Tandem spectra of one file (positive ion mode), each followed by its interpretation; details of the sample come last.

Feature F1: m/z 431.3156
# > 70 %
271.2051 [C19H27O+] 289.2157 [C19H29O2+]
# 10–30 %
253.1945 [C19H25+]
# ≤ 10 %
85.0652 147.1166 431.3145 [C27H43O4+ precursor]
Assignment: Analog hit: Chlorogenin | CC1CCC2(OC1)OC1CC3C4CC(O)C5CC(O)CCC5(C)C4CCC3(C)C1C2C | [M+H]+ | delta -2.0157 | -H2. That gives C27H42O4 ([M+H]+). The link is tentative. Eluted at 346 s.

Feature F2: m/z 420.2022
# > 70 %
420.2010 [C22H30NO7+ precursor]
# 30–70 %
374.1957 [C21H28NO5+ (loss of CH2O2)]
# 10–30 %
144.0654 [C6H10NO3+] 170.0813 [C8H12NO3+] 182.0816 [C9H12NO3+] 184.0970 [C9H14NO3+] 250.1075 [C13H16NO4+] 296.1130 [C14H18NO6+] 328.1910 [C20H26NO3+ (loss of C2H4O4)] 337.1118 346.2014 [C20H28NO4+ (loss of C2H2O3)] 356.1858 [C21H26NO4+ (loss of CH2O2 + H2O)] 402.1901 [C22H28NO6+ (loss of H2O)]
# ≤ 10 %
392.2059 [C21H30NO6+ (loss of CO)]
Assignment: Ion C22H30NO7+, likely [M+H]+ of C22H29NO7; structure open. (p = 0.74). Eluted at 314 s.

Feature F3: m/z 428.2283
# > 70 %
392.2059 [C21H30NO6+ (loss of 2 H2O)]
# 30–70 %
346.2008 [C20H28NO4+ (loss of CH6O4)]
# 10–30 %
144.0656 [C6H10NO3+] 374.1950 [C21H28NO5+ (loss of 3 H2O)] 410.2173 [C21H32NO7+ (loss of H2O)]
# ≤ 10 %
170.0809 [C8H12NO3+] 318.2058 [C19H28NO3+] 328.1901 [C20H26NO3+] 356.1841 364.2111 [C20H30NO5+ (loss of CH2O2 + H2O)]
Assignment: The ion is C21H34NO8+. (p = 0.96). Eluted at 309 s.

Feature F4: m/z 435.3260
# > 70 %
435.3247 [C30H43O2+ precursor]
# 10–30 %
95.0859 [C7H11+] 187.1488 [C14H19+]
# ≤ 10 %
109.1015 [C8H13+] 121.1013 [C9H13+] 135.1170 [C10H15+] 161.1315 185.1329 [C14H17+] 199.1481 [C15H19+] 213.1631 [C16H21+] 229.1945 [C17H25+] 337.0539 337.0889 339.2329 [C23H31O2+ (loss of C7H12)]
Assignment: The ion is C30H43O2+. (p = 0.96). Eluted at 342 s.

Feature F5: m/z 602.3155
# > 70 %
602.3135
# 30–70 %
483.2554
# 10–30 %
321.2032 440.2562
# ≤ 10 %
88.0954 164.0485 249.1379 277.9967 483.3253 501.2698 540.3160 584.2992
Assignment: Not annotated. Eluted at 318 s.

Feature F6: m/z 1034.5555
# > 70 %
435.3247 [C30H43O2+]
# 30–70 %
453.3355 [C30H45O3+] 579.3671
# 10–30 %
85.0290 [C4H5O2+] 95.0858 [C7H11+] 145.0498 [C6H9O4+] 163.0596 [C6H11O5+] 215.1789 [C16H23+] 229.1952 [C17H25+] 417.3158 [C30H41O+] 597.3772 [C36H53O7+]
# ≤ 10 %
201.1633 [C15H21+] 313.2161 [C21H29O2+] 339.2316 [C23H31O2+]
Assignment: Ion C50H84NO21+, likely [M+NH4]+ of C50H80O21; structure open. (p = 0.97). Eluted at 308 s.

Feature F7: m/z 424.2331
# > 70 %
191.1429 [C13H19O+]
# 30–70 %
102.0551 [C4H8NO2+] 120.0658 [C4H10NO3+] 173.1323 [C13H17+] 259.1686 [C17H23O2+] 269.1530 388.2112 [C22H30NO5+ (loss of 2 H2O)] 406.2235 [C22H32NO6+ (loss of H2O)]
# 10–30 %
81.0707 [C6H9+] 131.0860 [C10H11+] 223.1482 [C17H19+] 231.1748 [C16H23O+] 241.1580 [C17H21O+] 249.1856 [C16H25O2+]
Assignment: The ion is C22H34NO7+. (p = 0.99). Eluted at 338 s.

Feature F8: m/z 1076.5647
# > 70 %
205.0703 [C8H13O6+]
# 30–70 %
109.0285 [C6H5O2+]
# 10–30 %
127.0388 [C6H7O3+] 169.0494 [C8H9O4+] 187.0601 [C8H11O5+] 435.3239 [C30H43O2+]
# ≤ 10 %
85.0289 [C4H5O2+] 97.0289 [C5H5O2+] 145.0492 [C6H9O4+] 337.0520 579.3654
Assignment: Ion C52H86NO22+, likely [M+NH4]+ of C52H82O22; structure open. (p = 0.96). Eluted at 335 s.

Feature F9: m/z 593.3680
# > 70 %
271.2052 [C19H27O+]
# 30–70 %
253.1951 [C19H25+]
# 10–30 %
289.2158 [C19H29O2+] 451.2691 [C25H39O7+]
# ≤ 10 %
85.0652 [C5H9O+]
Assignment: Ion C33H53O9+, likely [M+H]+ of C33H52O9; structure open. Class: Steroids and steroid derivatives. (p = 0.98). Eluted at 348 s.

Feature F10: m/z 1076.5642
# > 70 %
205.0704 [C8H13O6+]
# 10–30 %
109.0286 [C6H5O2+] 127.0389 [C6H7O3+] 169.0497 [C8H9O4+] 187.0597 [C8H11O5+] 435.3240 [C30H43O2+]
# ≤ 10 %
85.0292 [C4H5O2+] 145.0497 [C6H9O4+] 579.3682
Assignment: Ion C52H86NO22+, likely [M+NH4]+ of C52H82O22; structure open. (p = 0.96). Eluted at 335 s.

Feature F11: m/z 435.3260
# > 70 %
435.3251 [C30H43O2+ precursor]
# 10–30 %
95.0858 [C7H11+] 161.1327 [C12H17+] 337.0789
# ≤ 10 %
107.0854 [C8H11+] 109.1011 [C8H13+] 145.1011 [C11H13+] 185.1317 [C14H17+] 187.1469 215.1792 [C16H23+] 253.1946 [C19H25+] 337.0447 337.1212 417.3123
Assignment: The ion is C30H43O2+. Possibly formed in the source. (p = 0.95). Eluted at 345 s.

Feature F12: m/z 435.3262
# > 70 %
435.3253 [C30H43O2+ precursor]
# 10–30 %
95.0858 [C7H11+] 187.1480 [C14H19+] 215.1788 [C16H23+] 253.1951 [C19H25+]
# ≤ 10 %
107.0857 [C8H11+] 109.1011 [C8H13+] 145.1006 [C11H13+] 157.1009 [C12H13+] 159.1167 [C12H15+] 199.1476 [C15H19+] 201.1635 [C15H21+] 213.1635 [C16H21+] 239.1789 [C18H23+]
Assignment: The ion is C30H43O2+. (p = 1.00). Eluted at 334 s.

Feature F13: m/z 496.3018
# > 70 %
452.2747 [C23H38N3O6+ (loss of C2H4O)]
# 30–70 %
228.0974 [C9H14N3O4+] 364.2476 [C21H34NO4+] 496.3003 [C25H42N3O7+ precursor]
# 10–30 %
74.0606 [C3H8NO+] 133.0607 [C4H9N2O3+] 153.0656 [C7H9N2O2+] 158.0810 [C7H12NO3+] 189.1633 [C14H21+] 272.1234 [C11H18N3O5+] 318.2422 [C20H32NO2+] 336.2525 [C20H34NO3+] 346.2379 [C21H32NO3+]
# ≤ 10 %
434.2653 [C23H36N3O5+ (loss of C2H6O2)]
Assignment: The ion is C25H42N3O7+. This ion alone may not settle the call. (p = 0.91). Eluted at 327 s.

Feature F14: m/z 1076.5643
# > 70 %
205.0704 [C8H13O6+]
# 30–70 %
109.0286 [C6H5O2+] 127.0390 [C6H7O3+]
# 10–30 %
145.0493 [C6H9O4+] 169.0489 [C8H9O4+] 187.0596 [C8H11O5+] 337.0987 [C9H21O13+] 579.3680
# ≤ 10 %
85.0290 [C4H5O2+] 97.0288 [C5H5O2+] 337.0591 435.3232 597.3777 [C36H53O7+] 745.6606
Assignment: Ion C52H86NO22+, likely [M+NH4]+ of C52H82O22; structure open. (p = 0.94). Eluted at 334 s.

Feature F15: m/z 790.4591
# > 70 %
271.2050 [C19H27O+] 289.2156 [C19H29O2+] 413.3047 [C27H41O3+]
# 30–70 %
253.1942 [C19H25+] 395.2934 [C27H39O2+]
# 10–30 %
85.0287 [C4H5O2+] 145.0497 [C6H9O4+] 255.2093 273.2212 [C19H29O+] 431.3147 [C27H43O4+] 433.2592 [C25H37O6+] 451.2689 [C25H39O7+] 593.3685 [C33H53O9+] 745.6975
Assignment: Ion C39H68NO15+, likely [M+NH4]+ of C39H64O15; structure open. Class: Steroids and steroid derivatives. (p = 0.99). Eluted at 346 s.

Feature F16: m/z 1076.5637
# > 70 %
205.0703 [C8H13O6+]
# 30–70 %
109.0284 [C6H5O2+]
# 10–30 %
85.0291 [C4H5O2+] 127.0390 [C6H7O3+] 187.0596 [C8H11O5+] 337.1035 435.3240 [C30H43O2+] 579.3677
# ≤ 10 %
97.0286 [C5H5O2+] 145.0497 [C6H9O4+] 169.0493 [C8H9O4+] 337.0674 417.3126 745.6600
Assignment: Ion C52H86NO22+, likely [M+NH4]+ of C52H82O22; structure open. (p = 0.95). Eluted at 332 s.

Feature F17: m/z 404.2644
# > 70 %
120.0655 [C4H10NO3+]
# 30–70 %
57.0706 [C4H9+] 350.2317 [C20H32NO4+ (loss of 3 H2O)] 368.2419 [C20H34NO5+ (loss of 2 H2O)] 386.2533 [C20H36NO6+ (loss of H2O)]
# 10–30 %
74.0606 [C3H8NO+] 85.0652 [C5H9O+] 102.0553 [C4H8NO2+] 158.0807 [C7H12NO3+] 204.0862 [C8H14NO5+] 211.1685 [C13H23O2+] 249.1841 267.1956 [C16H27O3+] 322.2354
Assignment: Ion C20H38NO7+, likely [M+H]+ of C20H37NO7; structure open. Class: Carboxylic acids and derivatives. (p = 0.99). Eluted at 344 s.

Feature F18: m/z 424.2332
# > 70 %
191.1427 [C13H19O+]
# 30–70 %
102.0552 [C4H8NO2+] 120.0656 [C4H10NO3+] 173.1319 [C13H17+] 223.1474 [C17H19+] 241.1583 [C17H21O+] 259.1684 [C17H23O2+] 269.1532 388.2108 [C22H30NO5+ (loss of 2 H2O)] 406.2216 [C22H32NO6+ (loss of H2O)]
# 10–30 %
74.0606 [C3H8NO+] 130.0498 [C5H8NO3+] 211.1477 [C16H19+] 424.2303 [C22H34NO7+ precursor]
Assignment: The ion is C22H34NO7+. (p = 0.99). Eluted at 337 s.

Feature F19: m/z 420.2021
# > 70 %
420.2007 [C22H30NO7+ precursor]
# 30–70 %
374.1951 [C21H28NO5+ (loss of CH2O2)]
# 10–30 %
144.0659 [C6H10NO3+] 182.0820 [C9H12NO3+] 328.1911 [C20H26NO3+ (loss of C2H4O4)] 337.0740 337.1092 346.2015 [C20H28NO4+ (loss of C2H2O3)] 356.1844 [C21H26NO4+ (loss of CH2O2 + H2O)] 402.1917 [C22H28NO6+ (loss of H2O)]
# ≤ 10 %
184.0965 [C9H14NO3+] 250.1069 [C13H16NO4+] 337.1643 [C18H25O6+ (loss of C4H5NO)] 384.1780
Assignment: Ion C22H30NO7+, likely [M+H]+ of C22H29NO7; structure open. (p = 0.72). Eluted at 314 s.

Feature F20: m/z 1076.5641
# > 70 %
205.0703 [C8H13O6+]
# 30–70 %
109.0286 [C6H5O2+]
# 10–30 %
85.0288 [C4H5O2+] 127.0389 [C6H7O3+] 169.0488 [C8H9O4+] 187.0592 435.3265 [C30H43O2+] 579.3663
# ≤ 10 %
97.0286 [C5H5O2+] 131.0706 [C6H11O3+] 145.0492 [C6H9O4+] 417.3156 [C30H41O+] 453.3350 [C30H45O3+] 597.3710
Assignment: Ion C52H86NO22+, likely [M+NH4]+ of C52H82O22; structure open. (p = 0.96). Eluted at 331 s.

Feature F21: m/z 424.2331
# > 70 %
120.0656 [C4H10NO3+] 191.1428 [C13H19O+]
# 30–70 %
102.0551 [C4H8NO2+] 173.1322 [C13H17+] 241.1586 [C17H21O+] 259.1687 [C17H23O2+] 269.1524 388.2106 [C22H30NO5+ (loss of 2 H2O)] 406.2224 [C22H32NO6+ (loss of H2O)]
# 10–30 %
74.0606 [C3H8NO+] 130.0498 [C5H8NO3+] 223.1481 [C17H19+] 231.1740 [C16H23O+] 424.2320 [C22H34NO7+ precursor]
Assignment: The ion is C22H34NO7+. (p = 0.99). Eluted at 336 s.

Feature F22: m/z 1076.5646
# > 70 %
205.0704 [C8H13O6+]
# 30–70 %
127.0390 [C6H7O3+] 435.3252 [C30H43O2+]
# 10–30 %
85.0288 [C4H5O2+] 109.0285 [C6H5O2+] 145.0494 [C6H9O4+] 169.0491 [C8H9O4+] 187.0598 [C8H11O5+] 453.3360 [C30H45O3+]
# ≤ 10 %
95.0858 [C7H11+] 97.0287 [C5H5O2+]
Assignment: Ion C52H86NO22+, likely [M+NH4]+ of C52H82O22; structure open. (p = 0.95). Eluted at 330 s.

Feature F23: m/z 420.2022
# > 70 %
374.1955 [C21H28NO5+ (loss of CH2O2)] 420.2011 [C22H30NO7+ precursor]
# 30–70 %
346.1995 356.1855 [C21H26NO4+ (loss of CH2O2 + H2O)]
# 10–30 %
144.0652 [C6H10NO3+] 182.0812 [C9H12NO3+] 184.0963 [C9H14NO3+] 250.1070 [C13H16NO4+] 296.1133 [C14H18NO6+] 328.1902 [C20H26NO3+ (loss of C2H4O4)] 337.0948 392.2048 402.1908 [C22H28NO6+ (loss of H2O)]
# ≤ 10 %
170.0805 [C8H12NO3+]
Assignment: Ion C22H30NO7+, likely [M+H]+ of C22H29NO7; structure open. (p = 0.73). Eluted at 313 s.

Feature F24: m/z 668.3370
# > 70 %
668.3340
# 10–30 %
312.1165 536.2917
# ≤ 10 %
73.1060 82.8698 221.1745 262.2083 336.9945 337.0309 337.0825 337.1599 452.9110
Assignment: No confident match or formula. Eluted at 339 s.

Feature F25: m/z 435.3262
# > 70 %
435.3247 [C30H43O2+ precursor]
# 10–30 %
95.0860 [C7H11+] 109.1015 [C8H13+] 145.1008 [C11H13+] 159.1169 [C12H15+] 229.1952 [C17H25+] 253.1951 [C19H25+] 337.0787
# ≤ 10 %
133.1012 [C10H13+] 185.1323 [C14H17+] 187.1473 199.1479 [C15H19+] 213.1633 [C16H21+] 339.2332 [C23H31O2+ (loss of C7H12)]
Assignment: The ion is C30H43O2+. (p = 1.00). Eluted at 338 s.
Ranked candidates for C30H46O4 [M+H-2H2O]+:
- 15-hydroxy-ganoderic acid S, CC(=CCCC(C)C1CC(O)C2(C)C3=CCC4C(C)(CCC(O)C4(C)C)C3=CCC12C)C(=O)O 0.10
- something else 0.90

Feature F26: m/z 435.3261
# > 70 %
435.3257 [C30H43O2+ precursor]
# 10–30 %
95.0857 [C7H11+] 145.1010 [C11H13+] 187.1483 [C14H19+] 215.1785 [C16H23+] 229.1953 [C17H25+] 337.0484 337.0882
# ≤ 10 %
123.1168 [C9H15+] 159.1166 [C12H15+] 185.1315 239.1811 253.1946 [C19H25+] 417.3196
Assignment: The ion is C30H43O2+. Possibly formed in the source. (p = 0.92). Eluted at 343 s.

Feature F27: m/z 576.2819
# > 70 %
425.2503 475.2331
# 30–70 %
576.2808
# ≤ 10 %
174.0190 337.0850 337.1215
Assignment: Not annotated. Eluted at 335 s.

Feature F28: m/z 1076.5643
# > 70 %
205.0703 [C8H13O6+]
# 30–70 %
109.0285 [C6H5O2+] 127.0388 [C6H7O3+]
# 10–30 %
169.0494 [C8H9O4+] 187.0602 [C8H11O5+] 579.3680
# ≤ 10 %
85.0289 [C4H5O2+] 97.0289 [C5H5O2+] 145.0493 [C6H9O4+] 337.0710 [C19H13O6+] 337.1086 [C20H17O5+] 417.3170 [C30H41O+] 435.3251 [C30H43O2+] 745.6283
Assignment: Ion C52H86NO22+, likely [M+NH4]+ of C52H82O22; structure open. (p = 0.95). Eluted at 333 s.

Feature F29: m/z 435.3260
# > 70 %
435.3251 [C30H43O2+ precursor]
# 10–30 %
95.0857 [C7H11+] 185.1320 [C14H17+] 187.1480 [C14H19+] 201.1636 [C15H21+] 339.2316 [C23H31O2+ (loss of C7H12)]
# ≤ 10 %
109.1011 [C8H13+] 123.1167 [C9H15+] 147.1165 [C11H15+] 161.1320 [C12H17+] 213.1627 215.1797 [C16H23+] 253.1934 311.1990
Assignment: The ion is C30H43O2+. (p = 0.99). Eluted at 336 s.

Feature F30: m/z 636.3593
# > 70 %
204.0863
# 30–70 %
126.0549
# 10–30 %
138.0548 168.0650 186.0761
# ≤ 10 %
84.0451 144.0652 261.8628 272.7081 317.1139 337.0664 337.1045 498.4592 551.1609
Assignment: No annotation. Eluted at 323 s.

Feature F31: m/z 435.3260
# > 70 %
435.3249 [C30H43O2+ precursor]
# 10–30 %
95.0859 [C7H11+] 187.1478 [C14H19+] 253.1944 [C19H25+] 337.0695
# ≤ 10 %
119.0855 [C9H11+] 123.1169 [C9H15+] 133.1010 [C10H13+] 145.1009 [C11H13+] 185.1315 199.1482 [C15H19+] 213.1630 [C16H21+] 229.1945 [C17H25+] 337.0339
Assignment: The ion is C30H43O2+. Possibly formed in the source. (p = 0.91). Eluted at 342 s.

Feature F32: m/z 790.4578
# > 70 %
271.2052 [C19H27O+] 289.2155 [C19H29O2+] 413.3046 [C27H41O3+]
# 30–70 %
253.1944 [C19H25+] 395.2924 431.3138 [C27H43O4+]
# 10–30 %
85.0288 [C4H5O2+] 127.0391 [C6H7O3+] 145.0495 [C6H9O4+] 273.2212 [C19H29O+] 433.2571 [C25H37O6+] 451.2681 [C25H39O7+] 593.3668 [C33H53O9+]
# ≤ 10 %
377.2824 [C27H37O+]
Assignment: Ion C39H68NO15+, likely [M+NH4]+ of C39H64O15; structure open. Class: Steroids and steroid derivatives. (p = 1.00). Eluted at 348 s.

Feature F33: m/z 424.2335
# > 70 %
191.1428 [C13H19O+]
# 30–70 %
102.0552 [C4H8NO2+] 120.0657 [C4H10NO3+] 173.1323 [C13H17+] 241.1587 [C17H21O+] 259.1694 [C17H23O2+] 269.1529 388.2112 [C22H30NO5+ (loss of 2 H2O)] 406.2210 [C22H32NO6+ (loss of H2O)]
# 10–30 %
74.0606 [C3H8NO+] 81.0703 [C6H9+] 130.0500 [C5H8NO3+] 223.1483 [C17H19+] 231.1743 [C16H23O+]
Assignment: The ion is C22H34NO7+. (p = 0.99). Eluted at 338 s.

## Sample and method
Species: Neoregelia carolinae
Acquired on: Orbitrap Fusion
Sample: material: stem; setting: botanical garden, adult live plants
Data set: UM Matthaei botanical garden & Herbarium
